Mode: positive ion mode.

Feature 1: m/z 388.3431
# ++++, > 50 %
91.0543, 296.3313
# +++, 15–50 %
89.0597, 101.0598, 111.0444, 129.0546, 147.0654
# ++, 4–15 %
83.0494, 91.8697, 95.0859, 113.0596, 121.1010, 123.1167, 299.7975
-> Composition C22H46NO4+; not identified further. Likely class: Fatty Acyls. Elutes at 11.9 min.
Peak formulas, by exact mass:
- 83.0494 = C5H7O+
- 91.0543 = C7H7+
- 95.0859 = C7H11+
- 101.0598 = C5H9O2+
- 111.0444 = C6H7O2+
- 113.0596 = C6H9O2+
- 123.1167 = C9H15+
- 129.0546 = C6H9O3+
- 147.0654 = C6H11O4+
- 296.3313 = C20H42N+ (loss of C2H4O4)

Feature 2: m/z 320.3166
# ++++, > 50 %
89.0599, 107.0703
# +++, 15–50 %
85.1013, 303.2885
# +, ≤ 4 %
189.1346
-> Ion C18H42NO3+, likely [M+NH4]+ of C18H38O3; structure open. Elutes at 11.4 min.
Peak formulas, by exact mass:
- 85.1013 = C6H13+
- 107.0703 = C4H11O3+
- 303.2885 = C18H39O3+ (loss of NH3)
Ranked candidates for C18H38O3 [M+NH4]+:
- 25% 2-(2-tetradecoxyethoxy)ethanol, CCCCCCCCCCCCCCOCCOCCO
- 4% CC(C)CCCCCCCCCCCOCCOCCO (in silico)
- 71% other

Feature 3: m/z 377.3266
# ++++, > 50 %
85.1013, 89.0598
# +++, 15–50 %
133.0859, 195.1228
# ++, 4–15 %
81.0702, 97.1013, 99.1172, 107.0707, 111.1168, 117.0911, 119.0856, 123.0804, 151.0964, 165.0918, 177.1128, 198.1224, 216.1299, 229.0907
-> Composition C21H45O5+; not identified further. Elutes at 11.1 min.
Peak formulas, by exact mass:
- 81.0702 = C6H9+
- 85.1013 = C6H13+
- 97.1013 = C7H13+
- 99.1172 = C7H15+
- 107.0707 = C4H11O3+
- 111.1168 = C8H15+
- 117.0911 = C6H13O2+
- 119.0856 = C9H11+
- 151.0964 = C6H15O4+
- 195.1228 = C8H19O5+ (loss of C13H26)

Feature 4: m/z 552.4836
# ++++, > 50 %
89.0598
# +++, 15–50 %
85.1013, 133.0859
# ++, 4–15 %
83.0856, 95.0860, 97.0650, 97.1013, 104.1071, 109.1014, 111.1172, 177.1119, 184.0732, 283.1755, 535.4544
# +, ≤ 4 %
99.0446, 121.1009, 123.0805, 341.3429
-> Ion C30H66NO7+, likely [M+NH4]+ of C30H62O7; structure open. Elutes at 12.7 min.
Peak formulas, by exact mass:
- 83.0856 = C6H11+
- 85.1013 = C6H13+
- 95.0860 = C7H11+
- 97.0650 = C6H9O+
- 97.1013 = C7H13+
- 109.1014 = C8H13+
- 111.1172 = C8H15+
- 283.1755 = C12H27O7+
Ranked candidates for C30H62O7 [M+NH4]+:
- 37% CCCCCCCCCCCCCCCCCCOCCOCCOCCOCCOCCOCCO
- 63% other

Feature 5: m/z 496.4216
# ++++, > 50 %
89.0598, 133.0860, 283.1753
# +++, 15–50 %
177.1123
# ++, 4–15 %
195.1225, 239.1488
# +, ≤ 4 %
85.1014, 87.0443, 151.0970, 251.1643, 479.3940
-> Ion C26H58NO7+, likely [M+NH4]+ of C26H54O7; structure open. Likely class: Organooxygen compounds. Elutes at 11.3 min.
Peak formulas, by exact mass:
- 195.1225 = C8H19O5+
- 239.1488 = C10H23O6+
- 283.1753 = C12H27O7+
Ranked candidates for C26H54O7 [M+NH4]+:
- 30% 3,6,9,12,15,18-Hexaoxadotriacontan-1-ol, CCCCCCCCCCCCCCOCCOCCOCCOCCOCCOCCO
- 7% CCCCCCCCCCCCC(C)OCCOCCOCCOCCOCCOCCO (in silico)
- 63% other

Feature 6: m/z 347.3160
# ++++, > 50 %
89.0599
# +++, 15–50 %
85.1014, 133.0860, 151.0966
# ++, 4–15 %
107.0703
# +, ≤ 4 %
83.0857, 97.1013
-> Composition C20H43O4+; not identified further. Likely class: Organooxygen compounds. Elutes at 11.4 min.
Peak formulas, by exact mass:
- 85.1014 = C6H13+
- 107.0703 = C4H11O3+
- 151.0966 = C6H15O4+ (loss of C14H28)

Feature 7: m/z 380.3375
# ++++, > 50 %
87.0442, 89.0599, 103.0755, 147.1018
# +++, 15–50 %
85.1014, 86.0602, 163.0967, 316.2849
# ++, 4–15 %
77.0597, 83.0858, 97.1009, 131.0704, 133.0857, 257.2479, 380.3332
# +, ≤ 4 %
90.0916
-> Composition C20H46NO5+; not identified further. Likely class: Organooxygen compounds. Elutes at 11.4 min.
Peak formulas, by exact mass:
- 77.0597 = C3H9O2+
- 83.0858 = C6H11+
- 85.1014 = C6H13+
- 87.0442 = C4H7O2+
- 97.1009 = C7H13+
- 103.0755 = C5H11O2+
- 131.0704 = C6H11O3+
- 147.1018 = C7H15O3+
- 163.0967 = C7H15O4+
- 316.2849 = C18H38NO3+ (loss of C2H8O2)
- 380.3332 = precursor

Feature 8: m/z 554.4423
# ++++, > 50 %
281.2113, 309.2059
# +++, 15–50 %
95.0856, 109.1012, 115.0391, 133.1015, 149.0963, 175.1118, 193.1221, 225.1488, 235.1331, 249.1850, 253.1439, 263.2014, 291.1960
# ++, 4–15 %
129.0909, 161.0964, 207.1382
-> Ion formula probably C32H60NO6+. Elutes at 12.4 min.
Peak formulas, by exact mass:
- 95.0856 = C7H11+
- 109.1012 = C8H13+
- 115.0391 = C5H7O3+
- 129.0909 = C7H13O2+
- 161.0964 = C11H13O+
- 175.1118 = C12H15O+
- 193.1221 = C12H17O2+
- 207.1382 = C13H19O2+
- 225.1488 = C13H21O3+
- 235.1331 = C14H19O3+
- 249.1850 = C16H25O2+
- 253.1439 = C14H21O4+
- 263.2014 = C17H27O2+
- 281.2113 = C17H29O3+
- 291.1960 = C18H27O3+
- 309.2059 = C18H29O4+

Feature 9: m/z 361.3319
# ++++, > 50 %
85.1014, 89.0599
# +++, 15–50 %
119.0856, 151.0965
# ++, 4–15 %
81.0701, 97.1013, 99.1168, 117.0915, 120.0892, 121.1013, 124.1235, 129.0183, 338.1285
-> Composition C21H45O4+; not identified further. Likely class: Organooxygen compounds. Elutes at 11.7 min.
Peak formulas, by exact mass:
- 81.0701 = C6H9+
- 85.1014 = C6H13+
- 97.1013 = C7H13+
- 99.1168 = C7H15+
- 117.0915 = C6H13O2+
- 119.0856 = C9H11+
- 151.0965 = C6H15O4+

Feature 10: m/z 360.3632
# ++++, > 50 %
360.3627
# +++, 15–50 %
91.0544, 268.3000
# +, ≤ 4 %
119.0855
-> Composition C25H46N+; not identified further. Likely class: Benzene and substituted derivatives. Elutes at 12.2 min.
Peak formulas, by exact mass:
- 91.0544 = C7H7+
- 119.0855 = C9H11+
- 268.3000 = C18H38N+ (loss of C7H8)
- 360.3627 = precursor

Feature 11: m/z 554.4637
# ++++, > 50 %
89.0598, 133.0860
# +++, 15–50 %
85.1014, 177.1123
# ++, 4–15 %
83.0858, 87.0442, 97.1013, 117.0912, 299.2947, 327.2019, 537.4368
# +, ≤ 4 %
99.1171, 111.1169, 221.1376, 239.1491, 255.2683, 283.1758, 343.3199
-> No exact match. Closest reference: Polidocanol, CCCCCCCCCCCCOCCOCCOCCOCCOCCOCCOCCOCCOCCO ([M+NH4]+ 600.4681), shifted by -46.0055 (-CH2O2). Ion C29H64NO8+, neutral C29H60O8. The link is tentative. Elutes at 11.6 min.
Peak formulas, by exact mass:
- 83.0858 = C6H11+
- 85.1014 = C6H13+
- 87.0442 = C4H7O2+
- 97.1013 = C7H13+
- 99.1171 = C7H15+
- 111.1169 = C8H15+
- 117.0912 = C6H13O2+
- 239.1491 = C10H23O6+
- 255.2683 = C17H35O+
- 283.1758 = C12H27O7+
- 327.2019 = C14H31O8+
- 537.4368 = C29H61O8+ (loss of NH3)

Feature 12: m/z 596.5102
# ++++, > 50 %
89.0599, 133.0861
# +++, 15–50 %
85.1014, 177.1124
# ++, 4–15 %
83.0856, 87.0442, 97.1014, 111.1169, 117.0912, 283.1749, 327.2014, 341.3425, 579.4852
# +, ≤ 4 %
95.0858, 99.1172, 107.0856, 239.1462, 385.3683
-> Ion C32H70NO8+, likely [M+NH4]+ of C32H66O8; structure open. Elutes at 12.6 min.
Peak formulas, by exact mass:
- 83.0856 = C6H11+
- 85.1014 = C6H13+
- 87.0442 = C4H7O2+
- 97.1014 = C7H13+
- 111.1169 = C8H15+
- 117.0912 = C6H13O2+
- 283.1749 = C12H27O7+
- 327.2014 = C14H31O8+
- 579.4852 = C32H67O8+ (loss of NH3)
Ranked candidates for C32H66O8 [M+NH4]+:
- 51% CCCCCCCCCCCCCCCCCCOCCOCCOCCOCCOCCOCCOCCO
- 49% other

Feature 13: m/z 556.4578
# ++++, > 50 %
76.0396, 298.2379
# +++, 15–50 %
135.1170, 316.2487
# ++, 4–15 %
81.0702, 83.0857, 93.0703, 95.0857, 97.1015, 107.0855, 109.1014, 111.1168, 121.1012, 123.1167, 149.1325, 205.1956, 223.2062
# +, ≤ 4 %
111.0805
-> Composition C32H62NO6+; not identified further. Likely class: Carboxylic acids and derivatives. Elutes at 12.6 min.
Peak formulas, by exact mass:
- 76.0396 = C2H6NO2+
- 81.0702 = C6H9+
- 83.0857 = C6H11+
- 93.0703 = C7H9+
- 95.0857 = C7H11+
- 97.1015 = C7H13+
- 107.0855 = C8H11+
- 109.1014 = C8H13+
- 111.1168 = C8H15+
- 123.1167 = C9H15+
- 135.1170 = C10H15+
- 149.1325 = C11H17+
- 205.1956 = C15H25+
- 223.2062 = C15H27O+
- 298.2379 = C17H32NO3+
- 316.2487 = C17H34NO4+

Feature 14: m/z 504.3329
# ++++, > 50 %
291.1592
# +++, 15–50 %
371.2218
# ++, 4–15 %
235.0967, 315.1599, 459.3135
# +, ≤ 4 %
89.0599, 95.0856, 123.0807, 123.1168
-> Ion formula probably C29H46NO6+. Elutes at 11.4 min.
Peak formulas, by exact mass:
- 235.0967 = C13H15O4+
- 291.1592 = C17H23O4+
- 315.1599 = C19H23O4+ (loss of C10H23NO2)
- 371.2218 = C23H31O4+ (loss of C6H15NO2)

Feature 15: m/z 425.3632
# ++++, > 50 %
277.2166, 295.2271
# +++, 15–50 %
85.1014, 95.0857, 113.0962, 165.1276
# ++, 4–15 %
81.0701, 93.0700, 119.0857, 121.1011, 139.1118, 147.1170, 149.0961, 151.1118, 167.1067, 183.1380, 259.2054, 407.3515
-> Formula only (level 4): C26H48O4, [M+H]+. Elutes at 11.5 min.
Peak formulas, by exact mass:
- 81.0701 = C6H9+
- 85.1014 = C6H13+
- 93.0700 = C7H9+
- 95.0857 = C7H11+
- 113.0962 = C7H13O+
- 119.0857 = C9H11+
- 139.1118 = C9H15O+
- 147.1170 = C11H15+
- 151.1118 = C10H15O+
- 165.1276 = C11H17O+
- 167.1067 = C10H15O2+
- 183.1380 = C11H19O2+
- 295.2271 = C18H31O3+ (loss of C8H18O)
- 407.3515 = C26H47O3+ (loss of H2O)

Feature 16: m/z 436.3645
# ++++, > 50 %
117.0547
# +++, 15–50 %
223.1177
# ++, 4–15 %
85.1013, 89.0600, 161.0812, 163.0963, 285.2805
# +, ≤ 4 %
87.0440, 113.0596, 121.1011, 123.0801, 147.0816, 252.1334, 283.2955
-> Ion C23H50NO6+, likely [M+NH4]+ of C23H46O6; structure open. Elutes at 11.6 min.
Peak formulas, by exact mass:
- 85.1013 = C6H13+
- 117.0547 = C5H9O3+
- 161.0812 = C7H13O4+
- 163.0963 = C7H15O4+
- 223.1177 = C9H19O6+
Ranked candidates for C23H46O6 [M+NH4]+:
- 20% CCCCCCCCCCCCCCOCCOCCOCCOCC(=O)OC (in silico)
- 80% other

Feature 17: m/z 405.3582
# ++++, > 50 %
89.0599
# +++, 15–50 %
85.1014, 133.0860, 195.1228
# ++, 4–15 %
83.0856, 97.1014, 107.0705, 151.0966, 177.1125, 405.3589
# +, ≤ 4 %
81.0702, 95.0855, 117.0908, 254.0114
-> Composition C23H49O5+; not identified further. Likely class: Organooxygen compounds. Elutes at 11.6 min.
Peak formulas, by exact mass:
- 83.0856 = C6H11+
- 85.1014 = C6H13+
- 97.1014 = C7H13+
- 107.0705 = C4H11O3+
- 151.0966 = C6H15O4+
- 195.1228 = C8H19O5+
- 405.3589 = precursor

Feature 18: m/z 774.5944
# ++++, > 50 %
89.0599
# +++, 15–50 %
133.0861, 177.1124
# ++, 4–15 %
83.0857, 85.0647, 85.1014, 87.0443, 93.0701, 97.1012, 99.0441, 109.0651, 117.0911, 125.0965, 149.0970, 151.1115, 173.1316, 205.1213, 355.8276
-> Ion C39H84NO13+, likely [M+NH4]+ of C39H80O13; structure open. Elutes at 11.5 min.
Peak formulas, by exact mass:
- 83.0857 = C6H11+
- 85.0647 = C5H9O+
- 85.1014 = C6H13+
- 87.0443 = C4H7O2+
- 89.0599 = C4H9O2+
- 93.0701 = C7H9+
- 97.1012 = C7H13+
- 99.0441 = C5H7O2+
- 109.0651 = C7H9O+
- 117.0911 = C6H13O2+
- 125.0965 = C8H13O+
- 151.1115 = C10H15O+
- 173.1316 = C13H17+
- 177.1124 = C8H17O4+
Ranked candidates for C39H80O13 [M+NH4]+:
- 49% CCCCCCCCCCCCCCCOCCOCCOCCOCCOCCOCCOCCOCCOCCOCCOCCOCCO
- 51% other

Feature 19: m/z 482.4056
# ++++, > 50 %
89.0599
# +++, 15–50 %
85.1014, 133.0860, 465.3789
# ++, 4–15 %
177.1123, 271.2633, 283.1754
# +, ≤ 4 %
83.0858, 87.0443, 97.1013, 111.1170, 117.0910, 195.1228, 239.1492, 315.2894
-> Ion C25H56NO7+, likely [M+NH4]+ of C25H52O7; structure open. Elutes at 11.1 min.
Peak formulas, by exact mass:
- 85.1014 = C6H13+
- 283.1754 = C12H27O7+ (loss of C13H29N)
- 465.3789 = C25H53O7+ (loss of NH3)
Ranked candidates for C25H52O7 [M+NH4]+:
- 30% CCCCCCCCCCCCCOCCOCCOCCOCCOCCOCCO
- 9% CC(C)CCCCCCCCCCOCCOCCOCCOCCOCCOCCO
- 61% other

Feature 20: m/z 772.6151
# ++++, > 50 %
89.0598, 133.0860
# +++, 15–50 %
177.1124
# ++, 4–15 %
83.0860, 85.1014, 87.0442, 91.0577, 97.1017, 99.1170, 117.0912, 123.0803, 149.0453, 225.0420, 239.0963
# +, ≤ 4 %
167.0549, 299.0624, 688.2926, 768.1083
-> Ion C40H86NO12+, likely [M+NH4]+ of C40H82O12; structure open. Likely class: Organooxygen compounds. Elutes at 12.5 min.
Peak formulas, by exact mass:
- 83.0860 = C6H11+
- 85.1014 = C6H13+
- 87.0442 = C4H7O2+
- 89.0598 = C4H9O2+
- 97.1017 = C7H13+
- 99.1170 = C7H15+
- 117.0912 = C6H13O2+
- 149.0453 = C5H9O5+
- 177.1124 = C8H17O4+
Ranked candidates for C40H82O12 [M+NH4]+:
- 51% CCCCCCCCCCCCCCCCCCOCCOCCOCCOCCOCCOCCOCCOCCOCCOCCOCCO
- 49% other

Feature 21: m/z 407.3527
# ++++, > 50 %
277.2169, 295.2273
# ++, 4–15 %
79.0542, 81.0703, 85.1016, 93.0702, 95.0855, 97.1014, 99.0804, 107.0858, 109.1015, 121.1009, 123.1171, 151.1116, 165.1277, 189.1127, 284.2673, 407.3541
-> Ion formula probably C26H47O3+. Elutes at 11.5 min.
Peak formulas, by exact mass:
- 79.0542 = C6H7+
- 81.0703 = C6H9+
- 85.1016 = C6H13+
- 93.0702 = C7H9+
- 95.0855 = C7H11+
- 97.1014 = C7H13+
- 99.0804 = C6H11O+
- 107.0858 = C8H11+
- 109.1015 = C8H13+
- 123.1171 = C9H15+
- 151.1116 = C10H15O+
- 165.1277 = C11H17O+
- 277.2169 = C18H29O2+ (loss of C8H18O)
- 295.2273 = C18H31O3+ (loss of C8H16)
- 407.3541 = precursor

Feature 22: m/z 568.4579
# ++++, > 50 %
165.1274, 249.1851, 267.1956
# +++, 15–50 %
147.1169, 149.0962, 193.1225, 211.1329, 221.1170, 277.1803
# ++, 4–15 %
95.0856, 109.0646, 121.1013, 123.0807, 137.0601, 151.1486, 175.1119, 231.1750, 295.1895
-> Ion C33H62NO6+, likely [M+NH4]+ of C33H58O6; structure open. Elutes at 12.5 min.
Peak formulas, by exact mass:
- 95.0856 = C7H11+
- 109.0646 = C7H9O+
- 137.0601 = C8H9O2+
- 147.1169 = C11H15+
- 151.1486 = C11H19+
- 165.1274 = C11H17O+
- 175.1119 = C12H15O+
- 193.1225 = C12H17O2+
- 211.1329 = C12H19O3+
- 221.1170 = C13H17O3+
- 231.1750 = C16H23O+
- 249.1851 = C16H25O2+
- 267.1956 = C16H27O3+
- 277.1803 = C17H25O3+
- 295.1895 = C17H27O4+

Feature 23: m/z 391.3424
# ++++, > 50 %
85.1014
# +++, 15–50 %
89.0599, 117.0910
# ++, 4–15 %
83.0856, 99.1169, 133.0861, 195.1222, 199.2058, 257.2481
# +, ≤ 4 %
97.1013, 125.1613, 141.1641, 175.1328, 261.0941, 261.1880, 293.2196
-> Composition C22H47O5+; not identified further. Elutes at 11.3 min.
Peak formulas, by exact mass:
- 83.0856 = C6H11+
- 85.1014 = C6H13+
- 99.1169 = C7H15+
- 117.0910 = C6H13O2+
- 195.1222 = C8H19O5+ (loss of C14H28)
- 199.2058 = C13H27O+ (loss of C9H20O4)
- 257.2481 = C16H33O2+ (loss of C6H14O3)

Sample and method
Source given for the study: environmental samples
Acquired on: Q Exactive
Preparation in this study: DOM solid-phase extracted on PPL cartridges, eluted with methanol; LC-MS on Q Exactive.
Extract: PPL solid-phase extraction, methanol
Setting: water depth 2 m
Material: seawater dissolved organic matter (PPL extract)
Title: DOM - Patagonia Fjord
